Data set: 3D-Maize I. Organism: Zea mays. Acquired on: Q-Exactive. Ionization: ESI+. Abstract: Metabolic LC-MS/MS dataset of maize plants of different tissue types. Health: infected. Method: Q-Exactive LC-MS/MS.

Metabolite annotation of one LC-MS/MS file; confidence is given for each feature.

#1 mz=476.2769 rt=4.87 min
335.258 100 C21H35O3+
336.261 30
119.086 29 C9H11+
81.070 19 C6H9+
95.086 19 C7H11+
93.070 11 C7H9+
107.086 10 C8H11+
109.101 9 C8H13+
135.080 8 C9H11O+
121.102 7 C9H13+
79.055 7 C6H7+
437.193 5
335.221 5 C20H31O4+
135.119 5
91.055 4 C7H7+
123.117 4
105.070 3
335.202 3
133.101 3
337.264 3
83.086 3
149.132 3
120.089 3
131.087 3
145.101 3
133.066 2
304.263 2
Call: Level 3: LPE 18:3 | C23H42NO7P | [M+H]+. The chain is known only by its carbons and double bonds.

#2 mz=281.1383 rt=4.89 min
135.081 100 C9H11O+
107.086 49 C8H11+
136.084 12
85.029 10 C4H5O2+
129.055 10 C6H9O3+
83.050 10 C5H7O+
119.086 8 C9H11+
147.065 8 C6H11O4+
111.044 8 C6H7O2+
91.040 6
108.089 5
81.034 5 C5H5O+
99.045 3
87.045 3
105.072 2
81.071 2
Call: The ion is C15H21O5+.
Ranked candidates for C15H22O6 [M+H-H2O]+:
0.09 Cc1ccc(C2OC(CO)C(O)C(C(O)CO)O2)cc1C
0.05 Cc1ccc(C2OCC(O)C(C(O)C(O)CO)O2)c(C)c1
0.86 none of these

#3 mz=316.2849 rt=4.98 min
113.060 100 C6H9O2+
300.289 87
282.279 79
280.263 75 C18H34NO+ loss of 2 H2O
298.274 51 C18H36NO2+ loss of H2O
242.248 46 C15H32NO+ loss of C3H6O2
95.086 33 C7H11+
252.268 30 C17H34N+ loss of CH2O2 + H2O
81.071 25 C6H9+
109.101 23 C8H13+
83.086 23 C6H11+
106.087 22 C4H12NO2+
270.278 22 C17H36NO+ loss of CH2O2
316.288 21 precursor
97.102 20 C7H13+
281.268 20
263.237 19 C18H31O+ loss of 2 H2O + NH3
264.273 16
299.277 13
85.103 13
90.056 12 C3H8NO2+
88.077 12
121.102 11 C9H13+
123.119 9
243.255 8
111.118 7
135.119 7
93.071 7
119.087 7
107.087 7
137.134 6 C10H17+
79.056 6
265.255 5
133.102 5 C10H13+
149.134 5 C11H17+
264.244 4
Call: The ion is C18H38NO3+.

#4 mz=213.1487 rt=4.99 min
111.044 100 C6H7O2+
181.122 61 C11H17O2+ loss of CH4O
163.112 30 C11H15O+ loss of CH6O2
135.117 28 C10H15+ loss of C2H6O3
145.101 23 C11H13+ loss of CH8O3
125.060 22 C7H9O2+ loss of C5H12O
107.086 16 C8H11+
135.081 13 C9H11O+ loss of C3H10O2
95.086 13 C7H11+
182.126 10
93.070 8 C7H9+
153.127 8 C10H17O+ loss of C2H4O2
112.048 7
85.065 6 C5H9O+
195.138 5 C12H19O2+ loss of H2O
139.075 5 C8H11O2+ loss of C4H10O
164.115 5
81.071 4 C6H9+
83.050 4 C5H7O+
127.075 4 C7H11O2+ loss of C5H10O
109.102 4
146.105 4
136.120 4
109.065 3
121.101 3
111.081 3
137.132 3
105.070 2
121.065 2
126.063 2
Call: The ion is C12H21O3+.

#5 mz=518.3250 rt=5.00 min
184.073 100 C5H15NO4P+
104.107 32 C5H14NO+
86.097 13 C5H12N+
125.000 6 C2H6O4P+
518.322 6 precursor
185.077 5
95.087 2
500.323 2
81.071 2
Call: LPC 18:3, C26H48NO7P, [M+H]+; lysophosphatidylcholine by its class-specific fragments. Double-bond position and branching are not determined.

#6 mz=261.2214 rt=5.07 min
261.221 100 precursor
243.211 40 C18H27+ loss of H2O
121.101 33 C9H13+
149.132 30 C11H17+
135.117 29 C10H15+
163.148 27 C12H19+ loss of C6H10O
107.086 24 C8H11+
93.070 24 C7H9+
81.070 22 C6H9+
95.086 21 C7H11+
79.055 14 C6H7+
161.133 13 C12H17+
147.117 12 C11H15+
109.102 11 C8H13+
133.101 11 C10H13+
119.086 10 C9H11+
173.133 10 C13H17+ loss of C5H12O
244.214 10
159.117 10 C12H15+
145.101 10 C11H13+
177.164 9 C13H21+ loss of C5H8O
187.148 8 C14H19+ loss of C4H10O
131.086 8 C10H11+
91.055 8 C7H7+
105.070 7 C8H9+
164.154 5
136.120 4
175.148 4 C13H19+ loss of C5H10O
123.118 4
83.087 4
150.136 4
201.164 4 C15H21+ loss of C3H8O
122.106 3
99.081 3 C6H11O+
111.081 3 C7H11O+
117.070 3 C9H9+
Call: The ion is C18H29O+. Class: Fatty Acyls.

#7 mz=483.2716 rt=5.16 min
311.258 100 C19H35O3+
312.261 27
83.086 20 C6H11+
97.102 20 C7H13+
111.117 7 C8H15+
155.010 5 C3H8O5P+
81.070 4 C6H9+
121.101 4 C9H13+
98.985 4 H4O4P+
95.086 4
135.117 4
85.102 3
313.264 3
107.086 2
97.065 2
447.252 2
93.070 2
109.101 2
Call: Likely formula C22H43O9P ([M+H]+, ion C22H44O9P+). Class: Glycerophospholipids.

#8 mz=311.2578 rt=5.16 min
311.258 100 precursor
83.086 61 C6H11+
97.102 53 C7H13+
111.117 17 C8H15+
81.070 17 C6H9+
121.101 14 C9H13+
95.086 13 C7H11+
107.086 9 C8H11+
135.117 9 C10H15+
85.102 9 C6H13+
93.070 8 C7H9+
109.101 8 C8H13+
277.216 8 C18H29O2+ loss of CH6O
293.212 7
97.065 7 C6H9O+
149.132 6 C11H17+
84.089 5
295.226 5 C18H31O3+ loss of CH4
79.055 5 C6H7+
111.081 5 C7H11O+
125.096 4 C8H13O+
123.117 4 C9H15+
98.105 4
125.133 4 C9H17+
163.148 3 C12H19+
137.132 2
219.210 2
139.112 2
83.050 2
91.055 2
85.065 2
133.102 2
153.127 2
161.132 2
249.221 2
98.985 2
Call: The ion is C19H35O3+. Class: Glycerolipids. Possibly formed in the source.

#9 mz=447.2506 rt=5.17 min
335.258 100 C21H35O3+
113.000 48 CH6O4P+
95.086 40 C7H11+
81.070 40 C6H9+
336.261 31
169.026 29 C4H10O5P+
109.102 22 C8H13+
93.070 21 C7H9+
121.101 18 C9H13+
107.086 18 C8H11+
261.221 15 C18H29O+
135.117 15 C10H15+
79.055 14 C6H7+
89.060 12 C4H9O2+
123.117 10 C9H15+
119.086 9 C9H11+
243.211 9 C18H27+
133.101 8 C10H13+
187.037 8 C4H12O6P+
149.133 8 C11H17+
105.070 8 C8H9+
147.117 8 C11H15+
91.055 7 C7H7+
133.086 7 C6H13O3+
145.101 7 C11H13+
159.117 7 C12H15+
131.086 7 C10H11+
83.086 7 C6H11+
173.133 7 C13H17+
161.135 6
155.010 5 C3H8O5P+
163.148 5 C12H19+
317.247 5 C21H33O2+
447.251 5 precursor
137.002 4
326.305 4
Call: Likely formula C22H39O7P ([M+H]+, ion C22H40O7P+). Class: Glycerophospholipids.
Ranked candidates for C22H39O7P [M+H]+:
0.11 CCC=CCC=CCC=CCCCCCCCC(=O)OCC(O)COP(=O)(O)OC (in silico)
0.04 CCC=CCC=CCC=CCCCCCCCC(=O)OC(CO)COP(=O)(O)OC (in silico)
0.85 none of these

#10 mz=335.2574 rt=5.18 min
335.257 100 precursor
95.086 64 C7H11+
81.070 62 C6H9+
93.070 37 C7H9+
109.102 31 C8H13+
107.086 24 C8H11+
121.101 23 C9H13+
79.055 23 C6H7+
135.117 17 C10H15+
105.070 14 C8H9+
123.117 13 C9H15+
119.086 13 C9H11+
149.132 12 C11H17+
91.055 12 C7H7+
131.086 12 C10H11+
133.101 12 C10H13+
261.221 10 C18H29O+ loss of C3H6O2
147.117 9 C11H15+
159.119 8
83.087 8
173.132 8 C13H17+
145.101 7 C11H13+
161.133 7 C12H17+
243.211 6 C18H27+ loss of C3H8O3
82.075 5
96.090 5
163.151 5
137.133 4 C10H17+
117.072 4
187.151 4
97.103 3
110.106 3
122.106 3
111.082 3
97.066 3
94.075 3
Call: The ion is C21H35O3+. Co-elutes with 9, which gives this ion as a fragment: possibly formed in the source.

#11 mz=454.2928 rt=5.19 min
313.273 100 C19H37O3+
314.277 25
123.117 10 C9H15+
282.279 9 C18H36NO+
95.086 8 C7H11+
155.011 8 C3H8O5P+
85.102 7 C6H13+
89.061 6
454.292 6 precursor
81.071 5 C6H9+
109.102 5 C8H13+
335.264 4
393.246 4
168.141 4
83.087 4
120.968 4
239.240 3
283.287 3
436.291 3
97.102 3
315.285 3
115.077 3
133.087 2
Call: LPE 16:0, C21H44NO7P, [M+H]+; lysophosphatidylethanolamine by its class-specific fragments. The spectrum gives chain length, not branching or attachment site.

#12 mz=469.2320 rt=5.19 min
134.982 100 CH5NaO4P+
469.232 34 precursor
335.258 29
95.086 14 C7H11+
81.071 14 C6H9+
357.240 12
336.261 9
89.060 8 C4H9O2+
93.070 8 C7H9+
109.102 7 C8H13+
133.086 6 C6H13O3+
107.086 6 C8H11+
121.101 5 C9H13+
79.055 5 C6H7+
358.241 4
91.055 3
209.019 3
135.117 3
119.086 3
133.102 3
105.070 3
83.086 2
123.117 2
177.112 2
131.086 2
Call: Likely formula C22H39O7P ([M+Na]+, ion C22H39NaO7P+).

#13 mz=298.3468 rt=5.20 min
298.347 100 precursor
186.222 20 C12H28N+
187.225 3
102.128 2 C6H16N+
95.086 1
282.278 1
85.102 1
184.206 1
Call: The ion is C20H44N+. Class: Organonitrogen compounds.

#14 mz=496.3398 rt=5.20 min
184.073 100 C5H15NO4P+
104.107 82 C5H14NO+
496.340 17 precursor
86.097 16 C5H12N+
478.329 7 C24H49NO6P+ loss of H2O
125.000 6 C2H6O4P+
185.077 5
105.111 5
479.334 2
313.273 2
Call: Lipid: LPC 16:0 (C24H50NO7P, [M+H]+). Branching and the place of the chain on the backbone are not determined.

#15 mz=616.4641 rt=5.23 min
89.060 100 C4H9O2+
133.086 54 C6H13O3+
85.102 24 C6H13+
177.112 19 C8H17O4+
117.091 8 C6H13O2+
87.045 8 C4H7O2+
229.216 7 C14H29O2+
599.436 6 C30H63O11+ loss of NH3
273.242 5 C16H33O3+
90.063 4
134.089 4
185.190 3 C12H25O+
141.164 3
221.138 3 C10H21O5+
83.086 3 C6H11+
99.117 3 C7H15+
447.347 3
131.070 3 C6H11O3+
107.071 2 C4H11O3+
600.441 2
161.117 2 C8H17O3+
Call: Level 3: related to the [M+NH4]+ ion of Polidocanol, CCCCCCCCCCCCOCCOCCOCCOCCOCCOCCOCCOCCOCCO, with +O (+15.9949 Da). Likely C30H62O11, observed as [M+NH4]+. Probably an extra oxygen (hydroxylated or oxidized form); the site is not known. The scaffold is a hypothesis.

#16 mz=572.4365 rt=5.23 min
89.060 100 C4H9O2+
133.086 58 C6H13O3+
85.102 26 C6H13+
177.112 20 C8H17O4+
229.216 9 C14H29O2+
83.086 7 C6H11+
117.091 7 C6H13O2+
95.086 7
81.070 7
555.410 6 C28H59O10+ loss of NH3
87.045 6 C4H7O2+
273.242 6 C16H33O3+
93.070 5
90.063 5
134.089 4
97.102 4 C7H13+
141.164 4 C10H21+
109.101 4
121.101 4
185.190 4 C12H25O+
79.055 4
107.086 3
447.347 3
415.253 3 C18H39O10+
221.138 3 C10H21O5+
99.117 3 C7H15+
556.414 3
107.071 3 C4H11O3+
131.070 2 C6H11O3+
119.086 2
Call: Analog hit: Polidocanol | CCCCCCCCCCCCOCCOCCOCCOCCOCCOCCOCCOCCOCCO | [M+NH4]+ | delta -28.0313 | -C2H4. Likely C28H58O10, observed as [M+NH4]+. The scaffold is a hypothesis.

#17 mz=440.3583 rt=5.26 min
89.060 100 C4H9O2+
133.086 51 C6H13O3+
85.102 24 C6H13+
423.331 20 C22H47O7+ loss of NH3
177.112 16 C8H17O4+
283.175 13 C12H27O7+
229.216 10 C14H29O2+
424.335 6
90.064 4
134.089 4
273.243 4
185.190 4
107.071 3
117.091 3
83.086 3
141.164 3
87.045 3
99.117 3
195.123 2
230.219 2
239.149 2
284.178 2
Call: Likely formula C22H46O7 ([M+NH4]+, ion C22H50NO7+). Class: Organooxygen compounds.
Ranked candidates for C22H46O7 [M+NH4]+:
0.45 CCCCCCCCCCOCCOCCOCCOCCOCCOCCO
0.06 CC(C)CCCCCCCOCCOCCOCCOCCOCCOCCO
0.49 none of these

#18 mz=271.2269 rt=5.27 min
271.227 100 precursor
95.086 92 C7H11+
81.070 75 C6H9+
97.102 74 C7H13+
109.102 69 C8H13+
83.086 68 C6H11+
217.195 51 C16H25+ loss of 3 H2O
123.117 50 C9H15+
99.081 45 C6H11O+
85.065 44 C5H9O+
121.101 37 C9H13+
111.117 35 C8H15+
90.055 34
135.117 34 C10H15+
147.117 29 C11H15+
235.205 28 C16H27O+ loss of 2 H2O
137.132 27 C10H17+
133.101 27 C10H13+
161.133 22
113.096 22 C7H13O+
225.221 21 C15H29O+ loss of CH2O2
107.086 19 C8H11+
207.211 19 C15H27+ loss of CH2O2 + H2O
85.103 18
93.070 18 C7H9+
119.086 16 C9H11+
151.148 15 C11H19+
111.081 15 C7H11O+
253.217 15 C16H29O2+ loss of H2O
153.127 14 C10H17O+
179.143 13
165.130 13
125.133 13 C9H17+
149.135 12
105.071 11
218.199 11
Call: Likely formula C16H30O3 ([M+H]+, ion C16H31O3+).
